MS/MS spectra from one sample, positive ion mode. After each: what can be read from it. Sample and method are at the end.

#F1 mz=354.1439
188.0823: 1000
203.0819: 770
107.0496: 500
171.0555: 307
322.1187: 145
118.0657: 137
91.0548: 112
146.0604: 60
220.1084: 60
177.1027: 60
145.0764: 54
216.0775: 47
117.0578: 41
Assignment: Likely formula C19H19N3O4 ([M+H]+, ion C19H20N3O4+). RT = 2.5 min.
Assigned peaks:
  322.1187 C18H16N3O3+ loss of CH4O
  220.1084 C11H14N3O2+
  216.0775 C11H10N3O2+
  203.0819 C11H11N2O2+
  188.0823 C10H10N3O+
  177.1027 C10H13N2O+
  171.0555 C10H7N2O+
  146.0604 C9H8NO+
  145.0764 C9H9N2+
  118.0657 C8H8N+
  107.0496 C7H7O+
  91.0548 C7H7+

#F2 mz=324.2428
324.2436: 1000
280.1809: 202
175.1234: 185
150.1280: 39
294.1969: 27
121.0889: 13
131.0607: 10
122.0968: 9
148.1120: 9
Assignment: Composition C21H30N3+; not identified further. Likely class: Benzene and substituted derivatives. RT = 2.7 min.
Assigned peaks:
  324.2436 C21H30N3+ precursor
  294.1969 C19H24N3+ loss of C2H6
  280.1809 C18H22N3+ loss of C3H8
  175.1234 C11H15N2+
  150.1280 C10H16N+
  148.1120 C10H14N+
  131.0607 C8H7N2+
  122.0968 C8H12N+

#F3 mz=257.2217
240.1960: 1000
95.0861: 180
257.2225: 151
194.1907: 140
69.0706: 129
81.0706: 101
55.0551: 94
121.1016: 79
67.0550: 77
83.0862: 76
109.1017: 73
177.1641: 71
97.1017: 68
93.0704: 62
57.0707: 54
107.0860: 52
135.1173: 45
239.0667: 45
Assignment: Likely formula C14H28N2O2 ([M+H]+, ion C14H29N2O2+). Likely class: Fatty Acyls. RT = 2.6 min.
Structure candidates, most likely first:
  tetradecanediamide, NC(=O)CCCCCCCCCCCCC(N)=O as [M+H]+: 44%
  13-cyanotridecanoic acid, N#CCCCCCCCCCCCCC(=O)O as [M+NH4]+: 7%
  none of these: 49%
Assigned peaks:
  257.2225 C14H29N2O2+ precursor
  240.1960 C14H26NO2+ loss of NH3
  194.1907 C13H24N+ loss of CH5NO2
  177.1641 C13H21+ loss of CH8N2O2
  135.1173 C10H15+
  121.1016 C9H13+
  109.1017 C8H13+
  107.0860 C8H11+
  97.1017 C7H13+
  95.0861 C7H11+
  93.0704 C7H9+
  83.0862 C6H11+
  81.0706 C6H9+
  69.0706 C5H9+
  67.0550 C5H7+
  57.0707 C4H9+
  55.0551 C4H7+

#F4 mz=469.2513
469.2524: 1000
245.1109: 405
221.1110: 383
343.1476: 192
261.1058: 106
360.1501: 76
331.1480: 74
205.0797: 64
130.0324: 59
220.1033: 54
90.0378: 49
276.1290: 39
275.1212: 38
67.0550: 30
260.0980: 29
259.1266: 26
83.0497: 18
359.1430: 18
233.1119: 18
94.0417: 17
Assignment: Level 4: C20H34FN8O2S+. RT = 2.7 min.
Assigned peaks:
  469.2524 C20H34FN8O2S+ precursor
  360.1501 C12H21FN8O2S+•
  359.1430 C12H20FN8O2S+
  343.1476 C12H20FN8OS+
  259.1266 C15H19N2S+
  245.1109 C14H17N2S+
  221.1110 C12H17N2S+
  220.1033 C7H15FN5S+
  205.0797 C11H13N2S+
  130.0324 C5H8NOS+
  90.0378 C3H8NS+
  83.0497 C5H7O+
  67.0550 C5H7+

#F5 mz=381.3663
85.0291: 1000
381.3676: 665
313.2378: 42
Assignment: Unassigned. RT = 2.9 min

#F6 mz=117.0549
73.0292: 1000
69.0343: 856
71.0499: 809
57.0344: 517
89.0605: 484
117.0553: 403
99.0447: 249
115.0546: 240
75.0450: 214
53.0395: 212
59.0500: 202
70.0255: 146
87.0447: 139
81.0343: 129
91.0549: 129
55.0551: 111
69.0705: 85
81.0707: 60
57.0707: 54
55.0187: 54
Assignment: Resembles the [M+H-H2O]+ spectrum of Monomethyl glutaric acid (COC(=O)CCCC(=O)O, m/z 129.0546); the precursor differs by -C. That gives C5H9O3+. The link is tentative. RT = 0.0 min.
Assigned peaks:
  117.0553 C5H9O3+ precursor
  99.0447 C5H7O2+ loss of H2O
  87.0447 C4H7O2+ loss of CH2O
  81.0343 C5H5O+ loss of 2 H2O
  73.0292 C3H5O2+ loss of C2H4O
  71.0499 C4H7O+ loss of CH2O2
  69.0343 C4H5O+ loss of CH4O2
  59.0500 C3H7O+ loss of C2H2O2
  57.0344 C3H5O+ loss of C2H4O2
  55.0551 C4H7+ loss of CH2O3
  55.0187 C3H3O+ loss of C2H6O2
  53.0395 C4H5+ loss of CH2O2 + H2O

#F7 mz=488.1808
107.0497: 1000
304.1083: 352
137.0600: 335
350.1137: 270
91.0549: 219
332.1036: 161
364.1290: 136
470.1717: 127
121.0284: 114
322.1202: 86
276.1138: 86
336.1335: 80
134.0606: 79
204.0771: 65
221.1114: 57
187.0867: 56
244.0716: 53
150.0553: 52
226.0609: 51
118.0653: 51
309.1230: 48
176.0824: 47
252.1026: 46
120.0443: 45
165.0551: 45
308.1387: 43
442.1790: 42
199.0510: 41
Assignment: Likely formula C27H25N3O6 ([M+H]+, ion C27H26N3O6+). RT = 2.5 min.
Assigned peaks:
  470.1717 C27H24N3O5+ loss of H2O
  442.1790 C26H24N3O4+ loss of CH2O2
  350.1137 C19H16N3O4+
  332.1036 C19H14N3O3+
  322.1202 C18H16N3O3+
  304.1083 C18H14N3O2+
  276.1138 C17H14N3O+
  252.1026 C16H14NO2+
  244.0716 C12H10N3O3+
  204.0771 C10H10N3O2+
  199.0510 C11H7N2O2+
  187.0867 C11H11N2O+
  176.0824 C9H10N3O+
  165.0551 C9H9O3+
  150.0553 C8H8NO2+
  137.0600 C8H9O2+
  134.0606 C8H8NO+
  121.0284 C7H5O2+
  120.0443 C7H6NO+
  118.0653 C8H8N+
  107.0497 C7H7O+
  91.0549 C7H7+

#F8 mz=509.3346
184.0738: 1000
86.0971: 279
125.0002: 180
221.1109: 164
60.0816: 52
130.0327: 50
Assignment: Composition C24H50N2O7P+; not identified further. RT = 2.9 min.
Structure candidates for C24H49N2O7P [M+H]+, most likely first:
  CCCCCCCCCCCCCCCC(=O)NC(COP(=O)([O-])OCC[N+](C)(C)C)C(=O)O: 14%
  none of these: 86%
Assigned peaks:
  184.0738 C5H15NO4P+
  125.0002 C2H6O4P+
  86.0971 C5H12N+
  60.0816 C3H10N+

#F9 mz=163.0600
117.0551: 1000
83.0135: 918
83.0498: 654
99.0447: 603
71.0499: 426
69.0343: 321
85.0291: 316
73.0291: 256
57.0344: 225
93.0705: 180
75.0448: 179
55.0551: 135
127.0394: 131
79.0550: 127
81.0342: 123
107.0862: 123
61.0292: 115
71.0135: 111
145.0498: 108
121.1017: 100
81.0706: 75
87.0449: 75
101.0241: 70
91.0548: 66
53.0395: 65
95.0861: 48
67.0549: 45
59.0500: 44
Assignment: Composition C6H11O5+; not identified further. RT = 0.0 min.
Assigned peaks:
  145.0498 C6H9O4+ loss of H2O
  127.0394 C6H7O3+ loss of 2 H2O
  117.0551 C5H9O3+ loss of CH2O2
  101.0241 C4H5O3+ loss of C2H6O2
  99.0447 C5H7O2+ loss of CH2O2 + H2O
  87.0449 C4H7O2+ loss of C2H4O3
  85.0291 C4H5O2+ loss of C2H6O3
  83.0498 C5H7O+ loss of CH4O4
  83.0135 C4H3O2+ loss of C2H8O3
  81.0342 C5H5O+ loss of CH6O4
  75.0448 C3H7O2+ loss of C3H4O3
  73.0291 C3H5O2+ loss of C3H6O3
  71.0499 C4H7O+ loss of C2H4O4
  71.0135 C3H3O2+ loss of C3H8O3
  69.0343 C4H5O+ loss of C2H6O4
  67.0549 C5H7+ loss of CH4O5
  61.0292 C2H5O2+
  59.0500 C3H7O+
  57.0344 C3H5O+
  55.0551 C4H7+
  53.0395 C4H5+

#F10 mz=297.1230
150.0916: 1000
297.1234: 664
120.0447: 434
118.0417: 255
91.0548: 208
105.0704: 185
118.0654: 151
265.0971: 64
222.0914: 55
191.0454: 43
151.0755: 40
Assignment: Tentative composition C17H17N2O3+. RT = 2.4 min.
Assigned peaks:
  297.1234 C17H17N2O3+ precursor
  222.0914 C15H12NO+ loss of C2H5NO2
  191.0454 C9H7N2O3+
  151.0755 C9H11O2+
  150.0916 C9H12NO+
  120.0447 C7H6NO+
  118.0654 C8H8N+
  118.0417 C8H6O+•
  105.0704 C8H9+
  91.0548 C7H7+

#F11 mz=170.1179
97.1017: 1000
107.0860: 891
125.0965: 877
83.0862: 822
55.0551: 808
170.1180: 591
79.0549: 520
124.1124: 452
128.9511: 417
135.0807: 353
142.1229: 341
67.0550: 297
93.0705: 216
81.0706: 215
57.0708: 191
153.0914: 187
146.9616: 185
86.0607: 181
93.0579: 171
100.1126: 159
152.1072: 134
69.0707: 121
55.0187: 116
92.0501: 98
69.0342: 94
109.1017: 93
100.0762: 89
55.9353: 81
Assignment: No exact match. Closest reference: Azelaic acid, O=C(O)CCCCCCCC(=O)O ([M+H-H2O]+ 171.1016), shifted by -0.9840 (+HN -O). Ion formula C9H16NO2+. Treat the relationship as a lead only. RT = 2.3 min.
Assigned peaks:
  170.1180 C9H16NO2+ precursor
  135.0807 C9H11O+ loss of H2O + NH3
  125.0965 C8H13O+ loss of CH3NO
  124.1124 C8H14N+ loss of CH2O2
  107.0860 C8H11+ loss of CH5NO2
  100.1126 C6H14N+ loss of C3H2O2
  97.1017 C7H13+ loss of C2H3NO2
  93.0705 C7H9+ loss of C2H7NO2
  86.0607 C4H8NO+ loss of C5H8O
  83.0862 C6H11+ loss of C3H5NO2
  81.0706 C6H9+ loss of C3H7NO2
  79.0549 C6H7+ loss of C3H9NO2
  69.0707 C5H9+
  69.0342 C4H5O+
  67.0550 C5H7+
  55.0551 C4H7+
  55.0187 C3H3O+

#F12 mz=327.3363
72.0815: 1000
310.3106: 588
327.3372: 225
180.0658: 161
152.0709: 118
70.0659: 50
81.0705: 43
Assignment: Likely formula C20H42N2O ([M+H]+, ion C20H43N2O+). RT = 2.7 min.
Assigned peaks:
  327.3372 C20H43N2O+ precursor
  310.3106 C20H40NO+ loss of NH3
  81.0705 C6H9+
  72.0815 C4H10N+
  70.0659 C4H8N+

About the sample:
Source: Mus musculus
Mass spectrometer: Q Exactive Plus
Extract: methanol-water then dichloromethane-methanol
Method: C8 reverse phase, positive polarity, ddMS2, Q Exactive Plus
Treatment: influenza A virus infection
Latitude and longitude as deposited: 35.19 N, 97.44 W
Material: lung tissue
Health: influenza
Study: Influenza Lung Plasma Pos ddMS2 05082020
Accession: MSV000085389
